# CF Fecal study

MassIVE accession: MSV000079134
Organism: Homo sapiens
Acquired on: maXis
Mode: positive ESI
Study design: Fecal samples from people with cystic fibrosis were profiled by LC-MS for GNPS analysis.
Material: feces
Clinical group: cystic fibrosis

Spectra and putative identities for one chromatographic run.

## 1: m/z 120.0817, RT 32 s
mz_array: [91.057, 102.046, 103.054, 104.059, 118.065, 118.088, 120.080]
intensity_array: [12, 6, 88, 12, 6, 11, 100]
annotation: [null, null, "C8H7+", null, null, null, "C8H10N+ (precursor)"]
Best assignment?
Composition C8H10N+; not identified further. (p = 1.00)

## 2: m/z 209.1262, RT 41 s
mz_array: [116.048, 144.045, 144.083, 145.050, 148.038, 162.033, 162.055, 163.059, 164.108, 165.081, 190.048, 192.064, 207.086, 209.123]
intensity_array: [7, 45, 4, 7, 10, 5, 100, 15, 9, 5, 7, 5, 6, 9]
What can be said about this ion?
No confident match or formula.

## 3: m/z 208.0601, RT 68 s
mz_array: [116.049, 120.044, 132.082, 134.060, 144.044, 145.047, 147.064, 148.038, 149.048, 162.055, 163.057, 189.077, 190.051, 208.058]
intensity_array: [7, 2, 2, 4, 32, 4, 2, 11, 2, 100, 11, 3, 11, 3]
annotation: ["C8H6N+", null, null, "C8H8NO+", "C9H6NO+", null, null, null, null, "C9H8NO2+", null, null, "C10H8NO3+", null]
Which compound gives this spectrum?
C10H10NO4+; most likely C10H9NO4 as [M+H]+. No structure assigned. Likely class: Indoles and derivatives. (p = 0.98).
Possible structures for C10H9NO4 [M+H]+ (probability): 0.14 2-(7-hydroxy-2-oxo-1,3-dihydroindol-3-yl)acetic acid, O=C(O)CC1C(=O)Nc2c(O)cccc21 | 0.05 2-(6-hydroxy-2-oxo-1,3-dihydroindol-3-yl)acetic acid, O=C(O)CC1C(=O)Nc2cc(O)ccc21 | 0.03 2-(5-hydroxy-2-oxo-1,3-dihydroindol-3-yl)acetic acid, O=C(O)CC1C(=O)Nc2ccc(O)cc21 (in silico) | 0.78 other

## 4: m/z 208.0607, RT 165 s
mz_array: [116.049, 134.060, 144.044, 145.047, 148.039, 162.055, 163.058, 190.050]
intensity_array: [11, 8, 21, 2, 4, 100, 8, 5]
annotation: ["C8H6N+", "C8H8NO+", "C9H6NO+", null, "C8H6NO2+", "C9H8NO2+", null, "C10H8NO3+"]
What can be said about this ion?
C10H10NO4+; most likely C10H9NO4 as [M+H]+. No structure assigned. Likely class: Indoles and derivatives. (p = 1.00).
Possible structures for C10H9NO4 [M+H]+ (probability): 0.14 2-(7-hydroxy-2-oxo-1,3-dihydroindol-3-yl)acetic acid, O=C(O)CC1C(=O)Nc2c(O)cccc21 | 0.05 2-(6-hydroxy-2-oxo-1,3-dihydroindol-3-yl)acetic acid, O=C(O)CC1C(=O)Nc2cc(O)ccc21 | 0.03 2-(5-hydroxy-2-oxo-1,3-dihydroindol-3-yl)acetic acid, O=C(O)CC1C(=O)Nc2ccc(O)cc21 (in silico) | 0.78 other

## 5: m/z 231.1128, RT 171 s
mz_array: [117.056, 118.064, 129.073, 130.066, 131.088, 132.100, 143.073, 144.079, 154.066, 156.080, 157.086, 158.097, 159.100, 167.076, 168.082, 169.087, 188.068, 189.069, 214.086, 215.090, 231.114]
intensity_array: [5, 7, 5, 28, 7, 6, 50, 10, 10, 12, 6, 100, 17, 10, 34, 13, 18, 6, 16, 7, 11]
annotation: [null, "C8H8N+", null, "C9H8N+ indolylmethyl (quinolinium)", null, null, "C10H9N+•", null, null, null, null, "C11H12N+", null, null, null, null, null, null, "C13H12NO2+", null, "C13H15N2O2+ (precursor)"]
What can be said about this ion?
Level 2: Tetrahydroharman-3-carboxylic acid | C13H14N2O2 | [M+H]+ | CC1NC(C(=O)O)Cc2c1[nH]c1ccccc21 A positional isomer or stereoisomer could give the same spectrum. Compound class: Alkaloids and derivatives / Harmala alkaloids.

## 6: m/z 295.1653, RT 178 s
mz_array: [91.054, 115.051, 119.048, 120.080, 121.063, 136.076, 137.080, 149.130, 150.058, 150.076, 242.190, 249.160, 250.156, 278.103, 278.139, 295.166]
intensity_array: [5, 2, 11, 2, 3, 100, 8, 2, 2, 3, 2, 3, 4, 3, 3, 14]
annotation: ["C7H7+", null, "C8H7O+", null, null, "C8H10NO+", null, null, null, null, null, "C14H21N2O2+", null, null, "C15H20NO4+", "C15H23N2O4+ (precursor)"]
Best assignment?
[M+H]+ of H-Tyr-Leu-OH (C15H22N2O4); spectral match. CC(C)CC(NC(=O)C(N)Cc1ccc(O)cc1)C(=O)O Alternative with the same formula: H-Tyr-Ile-OH (CCC(C)C(NC(=O)C(N)Cc1ccc(O)cc1)C(=O)O). Compound class: Organic acids and derivatives / Carboxylic acids and derivatives.

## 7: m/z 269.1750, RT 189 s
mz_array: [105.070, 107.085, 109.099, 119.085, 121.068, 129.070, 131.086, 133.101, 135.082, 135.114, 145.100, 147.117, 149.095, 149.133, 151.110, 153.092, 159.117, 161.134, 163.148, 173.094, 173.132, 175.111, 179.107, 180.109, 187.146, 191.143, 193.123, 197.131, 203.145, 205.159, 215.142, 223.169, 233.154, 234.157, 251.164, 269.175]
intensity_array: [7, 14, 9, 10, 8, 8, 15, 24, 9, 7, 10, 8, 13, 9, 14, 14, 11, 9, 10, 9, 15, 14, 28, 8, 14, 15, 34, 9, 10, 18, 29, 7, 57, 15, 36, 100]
annotation: ["C8H9+", "C8H11+", null, "C9H11+", null, "C10H9+", "C10H11+", "C10H13+", null, null, "C11H13+", "C11H15+", "C10H13O+", "C11H17+", null, "C9H13O2+", "C12H15+", null, "C12H19+", null, "C13H17+", "C12H15O+", "C11H15O2+", null, null, "C13H19O+", "C12H17O2+", null, null, "C14H21O+", "C15H19O+", "C14H23O2+", "C15H21O2+", null, "C15H23O3+", "C15H25O4+ (precursor)"]
Annotation?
Composition C15H25O4+; not identified further. (p = 1.00)

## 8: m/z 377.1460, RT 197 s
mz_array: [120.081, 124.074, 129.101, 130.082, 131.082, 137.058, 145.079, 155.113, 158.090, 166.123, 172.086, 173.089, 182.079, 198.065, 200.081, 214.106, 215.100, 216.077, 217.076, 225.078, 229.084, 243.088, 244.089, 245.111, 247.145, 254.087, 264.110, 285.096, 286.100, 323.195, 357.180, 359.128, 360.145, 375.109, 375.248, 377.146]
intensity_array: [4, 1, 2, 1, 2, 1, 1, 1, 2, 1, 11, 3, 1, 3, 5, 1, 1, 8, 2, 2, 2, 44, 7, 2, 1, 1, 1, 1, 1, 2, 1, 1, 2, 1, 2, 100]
annotation: ["C8H10N+", null, null, null, null, null, null, null, null, null, "C10H10N3+", null, null, "C11H8N3O+", "C11H10N3O+", null, null, "C11H10N3O2+", "C15H9N2+", null, null, "C12H11N4O2+ (piece *n1c2nc(=O)[nH]c(=O)c-2nc2cc(C)c(C)cc21)", null, null, null, null, null, null, null, null, null, null, null, null, null, "C17H21N4O6+ (precursor)"]
Which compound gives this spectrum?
Riboflavin, Cc1cc2nc3c(=O)[nH]c(=O)nc-3n(CC(O)C(O)C(O)CO)c2cc1C; C17H20N4O6, [M+H]+. No standard was run. Likely class: Pteridines and derivatives. (p = 0.90).
Possible structures for C17H20N4O6 [M+H]+ (probability): 0.90 Riboflavin, Cc1cc2nc3c(=O)[nH]c(=O)nc-3n(CC(O)C(O)C(O)CO)c2cc1C | 0.10 other

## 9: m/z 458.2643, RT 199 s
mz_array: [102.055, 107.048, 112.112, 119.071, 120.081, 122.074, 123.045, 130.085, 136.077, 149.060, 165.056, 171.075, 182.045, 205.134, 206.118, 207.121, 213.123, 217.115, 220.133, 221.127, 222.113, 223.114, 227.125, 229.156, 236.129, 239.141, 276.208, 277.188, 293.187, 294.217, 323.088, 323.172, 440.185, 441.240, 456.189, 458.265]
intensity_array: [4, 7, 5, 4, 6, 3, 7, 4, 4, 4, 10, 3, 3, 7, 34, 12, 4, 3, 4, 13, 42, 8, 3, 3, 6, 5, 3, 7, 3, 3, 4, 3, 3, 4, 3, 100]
annotation: ["C4H8NO2+", "C7H7O+", "C7H14N+", null, "C8H10N+", null, null, null, null, "C9H9O2+", "C12H7N+•", "C7H11N2O3+", "C8H8NO4+", "C12H17N2O+", "C12H16NO2+", null, "C10H17N2O3+", null, "C13H18NO2+", null, "C12H16NO3+", null, null, "C11H21N2O3+", "C13H18NO3+", "C15H17N3+•", null, null, "C16H25N2O3+", "C16H28N3O2+", null, null, null, "C25H33N2O5+", null, "C25H36N3O5+ (precursor)"]
What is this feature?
C25H36N3O5+; most likely C25H35N3O5 as [M+H]+. No structure assigned. Likely class: Phenols. (p = 0.93)

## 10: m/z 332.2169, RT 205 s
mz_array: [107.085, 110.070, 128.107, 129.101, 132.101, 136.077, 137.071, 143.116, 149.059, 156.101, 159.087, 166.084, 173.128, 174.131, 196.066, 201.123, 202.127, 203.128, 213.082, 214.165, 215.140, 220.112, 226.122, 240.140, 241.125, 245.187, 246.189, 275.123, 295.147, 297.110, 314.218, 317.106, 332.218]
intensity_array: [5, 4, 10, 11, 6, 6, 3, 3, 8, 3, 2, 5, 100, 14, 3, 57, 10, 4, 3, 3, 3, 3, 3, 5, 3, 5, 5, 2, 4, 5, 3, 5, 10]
annotation: ["C8H11+", null, "C7H14NO+", "C6H13N2O+", "C6H14NO2+", null, null, null, "C9H9O2+", null, null, null, "C8H17N2O2+", null, null, "C9H17N2O3+", null, null, null, null, null, null, null, null, null, "C12H25N2O3+", null, null, null, null, null, null, "C15H30N3O5+ (precursor)"]
Which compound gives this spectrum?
C15H30N3O5+; most likely C15H29N3O5 as [M+H]+. No structure assigned. Likely class: Carboxylic acids and derivatives. (p = 0.94).
Possible structures for C15H29N3O5 [M+H]+ (probability): 0.23 Ser-Leu-Leu, CC(C)CC(NC(=O)C(CC(C)C)NC(=O)C(N)CO)C(=O)O | 0.09 Ser-Leu-Ile, CCC(C)C(NC(=O)C(CC(C)C)NC(=O)C(N)CO)C(=O)O | 0.07 Ser-Ile-Leu, CCC(C)C(NC(=O)C(N)CO)C(=O)NC(CC(C)C)C(=O)O | 0.05 Ser-Ile-Ile, CCC(C)C(NC(=O)C(NC(=O)C(N)CO)C(C)CC)C(=O)O | 0.56 other

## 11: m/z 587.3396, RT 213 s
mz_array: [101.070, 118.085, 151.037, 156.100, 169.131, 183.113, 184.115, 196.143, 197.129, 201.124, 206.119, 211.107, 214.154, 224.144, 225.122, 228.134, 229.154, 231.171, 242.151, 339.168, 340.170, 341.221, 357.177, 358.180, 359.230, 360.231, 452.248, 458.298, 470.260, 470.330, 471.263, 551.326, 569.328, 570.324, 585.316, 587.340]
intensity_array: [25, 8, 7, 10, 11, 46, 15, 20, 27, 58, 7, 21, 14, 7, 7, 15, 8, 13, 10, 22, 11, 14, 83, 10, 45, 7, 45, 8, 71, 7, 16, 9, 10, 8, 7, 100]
annotation: ["C4H9N2O+", null, null, null, null, "C9H15N2O2+", null, "C8H16N6+•", "C10H17N2O2+", "C9H17N2O3+", null, "C10H15N2O3+", "C10H20N3O2+", "C16H18N+", "C11H17N2O3+", "C10H18N3O3+", "C11H21N2O3+", "C11H23N2O3+", null, null, null, "C18H31NO5+•", "C15H25N4O6+", null, null, null, "C21H34N5O6+", "C21H40N5O6+", "C21H36N5O7+", null, null, null, "C26H45N6O8+", null, null, "C26H47N6O9+ (precursor)"]
What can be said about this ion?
C26H47N6O9+; most likely C26H46N6O9 as [M+H]+. No structure assigned. Likely class: Carboxylic acids and derivatives. (p = 0.93)

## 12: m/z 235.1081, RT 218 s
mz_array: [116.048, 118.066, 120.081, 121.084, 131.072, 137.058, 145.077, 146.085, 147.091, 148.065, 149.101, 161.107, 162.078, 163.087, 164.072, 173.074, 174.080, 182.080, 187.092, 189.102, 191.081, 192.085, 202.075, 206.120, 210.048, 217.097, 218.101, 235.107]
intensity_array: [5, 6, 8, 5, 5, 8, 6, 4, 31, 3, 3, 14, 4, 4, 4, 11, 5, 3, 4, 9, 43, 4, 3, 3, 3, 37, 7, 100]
annotation: [null, "C8H8N+", "C8H10N+", null, "C9H9N+•", null, null, null, "C9H11N2+", null, null, "C10H13N2+", null, "C9H11N2O+", null, null, null, null, null, "C11H13N2O+", "C10H11N2O2+", null, null, null, null, "C12H13N2O2+", null, "C12H15N2O3+ (precursor)"]
Identity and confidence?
Composition C12H15N2O3+; not identified further. (p = 1.00)

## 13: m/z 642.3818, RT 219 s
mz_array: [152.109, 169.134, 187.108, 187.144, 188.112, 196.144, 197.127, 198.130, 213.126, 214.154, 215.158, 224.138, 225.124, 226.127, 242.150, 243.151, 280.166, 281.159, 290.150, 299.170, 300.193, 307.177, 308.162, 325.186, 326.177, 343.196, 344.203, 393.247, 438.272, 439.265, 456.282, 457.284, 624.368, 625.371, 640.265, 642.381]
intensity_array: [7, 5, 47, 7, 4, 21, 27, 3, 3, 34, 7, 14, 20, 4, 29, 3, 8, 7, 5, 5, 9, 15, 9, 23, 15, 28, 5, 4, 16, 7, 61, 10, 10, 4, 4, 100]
annotation: [null, "C9H17N2O+", "C8H15N2O3+", "C9H19N2O2+", null, "C10H18N3O+", "C10H17N2O2+", null, null, null, null, null, "C11H17N2O3+", null, "C11H20N3O3+", null, "C14H22N3O3+", "C12H25O7+", "C15H20N3O3+", null, null, null, null, null, null, null, null, null, null, null, "C21H38N5O6+", null, "C29H50N7O8+", null, null, "C29H52N7O9+ (precursor)"]
What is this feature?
C29H52N7O9+; most likely C29H51N7O9 as [M+H]+. No structure assigned. (p = 0.92)

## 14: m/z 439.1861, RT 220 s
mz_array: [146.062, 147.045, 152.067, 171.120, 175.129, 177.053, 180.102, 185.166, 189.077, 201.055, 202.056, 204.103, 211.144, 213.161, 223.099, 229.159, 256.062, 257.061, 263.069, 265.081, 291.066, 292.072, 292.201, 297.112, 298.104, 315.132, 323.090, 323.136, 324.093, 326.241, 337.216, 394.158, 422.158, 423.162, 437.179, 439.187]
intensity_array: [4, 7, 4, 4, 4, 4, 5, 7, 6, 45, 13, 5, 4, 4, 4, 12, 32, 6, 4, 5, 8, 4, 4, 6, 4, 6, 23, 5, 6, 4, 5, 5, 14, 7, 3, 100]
annotation: [null, "C9H7O2+", null, null, null, null, "C10H14NO2+", null, null, "C12H9O3+", null, "C12H14NO2+", "C11H19N2O2+", null, null, "C16H21O+", null, null, "C17H11O3+", "C12H13N2O5+", "C18H11O4+", null, null, "C18H17O4+", null, "C17H19N2O4+", "C19H15O5+", "C16H21NO6+•", null, null, null, null, "C24H24NO6+", null, null, null]
Annotation?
Composition C24H27N2O6+; not identified further. (p = 0.94)

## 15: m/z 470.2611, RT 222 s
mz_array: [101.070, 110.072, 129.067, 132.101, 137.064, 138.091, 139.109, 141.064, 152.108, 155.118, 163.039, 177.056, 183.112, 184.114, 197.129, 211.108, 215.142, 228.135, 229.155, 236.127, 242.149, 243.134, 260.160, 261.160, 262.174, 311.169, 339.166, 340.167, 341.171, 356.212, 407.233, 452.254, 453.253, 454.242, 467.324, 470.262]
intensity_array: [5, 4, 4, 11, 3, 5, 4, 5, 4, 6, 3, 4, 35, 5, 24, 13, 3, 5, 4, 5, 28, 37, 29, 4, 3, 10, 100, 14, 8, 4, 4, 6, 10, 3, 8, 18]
annotation: [null, "C5H8N3+", null, null, null, "C8H12NO+", null, null, null, "C8H15N2O+", null, null, "C9H15N2O2+", null, "C10H17N2O2+", "C10H15N2O3+", null, null, "C11H21N2O3+", null, "C11H20N3O3+", "C11H19N2O4+", "C11H22N3O4+", "C15H21N2O2+", null, null, "C15H23N4O5+", null, null, null, null, null, null, null, null, null]
Annotation?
C21H36N5O7+; most likely C21H35N5O7 as [M+H]+. No structure assigned. Likely class: Polypeptides. (p = 0.95).
Possible structures for C21H35N5O7 [M+H]+ (probability): 0.12 CC(C)CC(NC(=O)C(CCC(N)=O)NC(=O)C(NC(=O)C1CCC(=O)N1)C(C)C)C(=O)O (in silico) | 0.07 CCC(C)C(NC(=O)C(CCC(N)=O)NC(=O)C(NC(=O)C1CCC(=O)N1)C(C)C)C(=O)O (in silico) | 0.81 other

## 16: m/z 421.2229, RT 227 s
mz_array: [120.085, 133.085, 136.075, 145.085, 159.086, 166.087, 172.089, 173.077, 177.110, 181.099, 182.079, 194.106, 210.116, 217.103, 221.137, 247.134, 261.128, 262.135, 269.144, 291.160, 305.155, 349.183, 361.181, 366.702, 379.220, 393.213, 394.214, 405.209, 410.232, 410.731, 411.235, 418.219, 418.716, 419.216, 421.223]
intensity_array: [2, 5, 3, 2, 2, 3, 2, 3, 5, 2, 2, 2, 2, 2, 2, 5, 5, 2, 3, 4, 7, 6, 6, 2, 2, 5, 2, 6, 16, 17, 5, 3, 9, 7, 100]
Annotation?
Unknown.

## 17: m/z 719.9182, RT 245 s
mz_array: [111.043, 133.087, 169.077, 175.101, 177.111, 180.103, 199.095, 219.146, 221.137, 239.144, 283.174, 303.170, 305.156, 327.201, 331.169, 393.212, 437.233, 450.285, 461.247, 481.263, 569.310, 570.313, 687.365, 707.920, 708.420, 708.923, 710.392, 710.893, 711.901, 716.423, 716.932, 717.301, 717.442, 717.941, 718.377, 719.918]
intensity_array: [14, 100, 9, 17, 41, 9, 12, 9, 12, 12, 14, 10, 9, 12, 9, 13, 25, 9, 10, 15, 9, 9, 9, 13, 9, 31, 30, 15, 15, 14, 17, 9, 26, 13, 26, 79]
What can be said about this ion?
No annotation.

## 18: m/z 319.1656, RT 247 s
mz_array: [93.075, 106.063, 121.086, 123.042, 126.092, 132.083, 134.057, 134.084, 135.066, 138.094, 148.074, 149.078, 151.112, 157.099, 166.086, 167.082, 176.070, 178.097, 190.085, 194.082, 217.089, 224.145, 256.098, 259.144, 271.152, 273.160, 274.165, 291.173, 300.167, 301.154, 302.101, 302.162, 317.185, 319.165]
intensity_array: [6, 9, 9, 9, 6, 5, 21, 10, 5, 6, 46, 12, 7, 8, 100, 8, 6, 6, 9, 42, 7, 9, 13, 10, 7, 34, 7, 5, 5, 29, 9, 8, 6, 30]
annotation: [null, null, "C5H13O3+", null, "C7H12NO+", null, null, null, "C5H11O4+", null, null, null, "C10H15O+", null, "C9H12NO2+", "C8H11N2O2+", "C10H10NO2+", null, "C11H12NO2+", "C10H12NO3+", null, null, "C15H14NO3+", "C15H19N2O2+", null, "C16H21N2O2+", null, null, null, "C17H21N2O3+", null, null, null, "C17H23N2O4+ (precursor)"]
Which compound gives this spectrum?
C17H23N2O4+; most likely C17H22N2O4 as [M+H]+. No structure assigned. (p = 0.91)
